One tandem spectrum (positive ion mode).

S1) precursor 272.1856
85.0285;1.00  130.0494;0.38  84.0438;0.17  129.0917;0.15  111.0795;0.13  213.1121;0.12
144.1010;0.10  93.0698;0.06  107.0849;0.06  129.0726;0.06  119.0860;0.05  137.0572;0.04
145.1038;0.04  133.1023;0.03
Assigned ions: 130.0494 C5H8NO3+, 85.0285 C4H5O2+, 84.0438 C4H6NO+. Level 3: CAR 7:1 | C14H25NO4 | [M+H]+. Observed at 3.3 min.

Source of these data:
Sample origin: Homo sapiens
Instrument: maXis
Study design: Human urine from 10 individuals was aliquoted in biological triplicates and stored under five different conditions. The study compares how storage method affects the urine metabolome.
Treatment: storage in freezer for 3 months
Material: urine
Dataset: Urine Storage Study 5.16.22
Keywords: Human, Urine, Metabolomics, Storage Study
